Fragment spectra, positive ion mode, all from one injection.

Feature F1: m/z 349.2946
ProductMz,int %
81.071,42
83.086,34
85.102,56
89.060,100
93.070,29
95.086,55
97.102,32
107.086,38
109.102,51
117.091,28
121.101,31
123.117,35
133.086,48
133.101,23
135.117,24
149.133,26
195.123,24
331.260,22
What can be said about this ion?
Peaks explained: 123.117 C9H15+, 109.102 C8H13+, 107.086 C8H11+, 95.086 C7H11+, 85.102 C6H13+, 81.071 C6H9+. C19H41O5+; most likely C19H40O5 as [M+H]+. No structure assigned. Likely class: Organooxygen compounds. (p = 0.91). RT 634 s.
Possible structures for C19H40O5 [M+H]+ (probability): 2-[2-[2-(2-undecoxyethoxy)ethoxy]ethoxy]ethanol, CCCCCCCCCCCOCCOCCOCCOCCO (54%); 2-[2-[2-[2-(3-methyldecoxy)ethoxy]ethoxy]ethoxy]ethanol, CCCCCCCC(C)CCOCCOCCOCCOCCO (5%); other (41%)

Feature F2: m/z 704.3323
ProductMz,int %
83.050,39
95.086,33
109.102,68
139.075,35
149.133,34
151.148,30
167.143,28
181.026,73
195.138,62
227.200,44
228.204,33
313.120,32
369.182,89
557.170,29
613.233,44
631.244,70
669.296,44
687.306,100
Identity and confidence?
Peaks explained: 687.306 C28H48N4NaO14+, 369.182 C21H25N2O4+. Level 4: C28H51N5O14 | [M+Na]+. RT 630 s.

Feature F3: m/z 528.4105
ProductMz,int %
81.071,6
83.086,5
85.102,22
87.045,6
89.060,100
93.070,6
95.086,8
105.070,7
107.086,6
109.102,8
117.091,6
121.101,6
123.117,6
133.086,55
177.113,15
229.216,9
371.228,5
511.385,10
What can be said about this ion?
C26H58NO9+; most likely C26H54O9 as [M+NH4]+. No structure assigned. Likely class: Organooxygen compounds. (p = 0.97). RT 617 s.
Possible structures for C26H54O9 [M+NH4]+ (probability): CCCCCCCCCCOCCOCCOCCOCCOCCOCCOCCOCCO (46%); CC(C)CCCCCCCOCCOCCOCCOCCOCCOCCOCCOCCO (5%); other (49%)

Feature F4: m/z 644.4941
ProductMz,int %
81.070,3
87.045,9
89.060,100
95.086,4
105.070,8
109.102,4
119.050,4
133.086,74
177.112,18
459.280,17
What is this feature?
C32H70NO11+; most likely C32H66O11 as [M+NH4]+. No structure assigned. Likely class: Organooxygen compounds. (p = 0.88). RT 643 s.
Possible structures for C32H66O11 [M+NH4]+ (probability): CCCCCCCCCCCCOCCOCCOCCOCCOCCOCCOCCOCCOCCOCCO (37%); CC(C)CC(C)CC(CC(C)C)OCCOCCOCCOCCOCCOCCOCCOCCOCCOCCO (6%); CCCCCCCCCCC(C)OCCOCCOCCOCCOCCOCCOCCOCCOCCOCCO (in silico) (4%); other (53%)

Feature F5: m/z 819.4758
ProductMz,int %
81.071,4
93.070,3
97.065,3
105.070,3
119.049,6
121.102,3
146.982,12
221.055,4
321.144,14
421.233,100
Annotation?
Ion formula C36H78NaO14P2+; adduct and structure open. Likely class: Organic phosphoric acids and derivatives. (p = 0.99). RT 625 s.

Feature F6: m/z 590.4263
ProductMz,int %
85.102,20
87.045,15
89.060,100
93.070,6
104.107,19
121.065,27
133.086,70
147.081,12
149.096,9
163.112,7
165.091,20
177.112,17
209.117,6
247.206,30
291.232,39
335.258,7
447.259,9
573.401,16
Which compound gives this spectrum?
Ion formula C31H60NO9+; adduct and structure open. Likely class: Phenol ethers. (p = 1.00). RT 638 s.

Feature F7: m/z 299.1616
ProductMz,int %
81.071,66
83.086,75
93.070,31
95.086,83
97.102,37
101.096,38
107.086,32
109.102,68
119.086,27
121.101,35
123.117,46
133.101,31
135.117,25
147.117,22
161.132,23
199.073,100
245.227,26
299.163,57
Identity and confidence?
Ion formula C17H24NaO3+; adduct and structure open. Another ion of the same compound would help confirm this. (p = 0.97). RT 624 s.

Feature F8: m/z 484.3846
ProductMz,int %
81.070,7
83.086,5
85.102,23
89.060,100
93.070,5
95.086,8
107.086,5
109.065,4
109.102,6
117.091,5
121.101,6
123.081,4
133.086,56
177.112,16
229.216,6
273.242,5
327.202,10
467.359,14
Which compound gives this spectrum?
C24H54NO8+; most likely C24H50O8 as [M+NH4]+. No structure assigned. (p = 0.98). RT 618 s.
Possible structures for C24H50O8 [M+NH4]+ (probability): CCCCCCCCCCOCCOCCOCCOCCOCCOCCOCCO (50%); other (50%)

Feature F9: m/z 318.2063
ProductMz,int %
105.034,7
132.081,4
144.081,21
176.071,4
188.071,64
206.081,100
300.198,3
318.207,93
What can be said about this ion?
Main product ions: 206.081 C11H12NO3+, 188.071 C11H10NO2+. Ion formula C19H28NO3+; adduct and structure open. (p = 1.00). RT 632 s.

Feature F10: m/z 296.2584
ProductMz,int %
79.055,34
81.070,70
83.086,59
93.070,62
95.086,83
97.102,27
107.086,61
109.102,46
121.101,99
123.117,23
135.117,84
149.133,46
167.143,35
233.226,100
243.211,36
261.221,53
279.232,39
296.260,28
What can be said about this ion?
Assigned ions: 233.226 C17H29+, 135.117 C10H15+, 107.086 C8H11+, 95.086 C7H11+, 93.070 C7H9+, 81.070 C6H9+. Ion formula C18H34NO2+; adduct and structure open. (p = 0.98). RT 621 s.

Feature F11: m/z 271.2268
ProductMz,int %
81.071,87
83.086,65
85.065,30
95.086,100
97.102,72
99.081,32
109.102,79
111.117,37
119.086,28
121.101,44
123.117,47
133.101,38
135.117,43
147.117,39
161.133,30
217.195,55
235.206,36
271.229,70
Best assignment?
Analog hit: 12-Hydroxy lauric acid | O=C(O)CCCCCCCCCCCO | [M+H]+ | delta +54.0470 | +C4H6. (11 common, 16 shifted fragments) So [M+H]+ of C16H30O3. The formula is firmer than the structure. RT 616 s.

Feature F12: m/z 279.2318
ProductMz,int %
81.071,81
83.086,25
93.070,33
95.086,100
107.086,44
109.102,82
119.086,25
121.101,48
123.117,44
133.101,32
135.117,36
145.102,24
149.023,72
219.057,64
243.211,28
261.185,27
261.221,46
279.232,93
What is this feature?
Ion formula C18H31O2+; adduct and structure open. Likely class: Fatty Acyls. (p = 1.00). RT 626 s.

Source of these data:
Species named by the depositors: Lingulodinium
Instrument: Q Exactive
Method: positive mode
Material: sea spray aerosol (PPL extracted)
Setting: coastal pier, red tide bloom
Title: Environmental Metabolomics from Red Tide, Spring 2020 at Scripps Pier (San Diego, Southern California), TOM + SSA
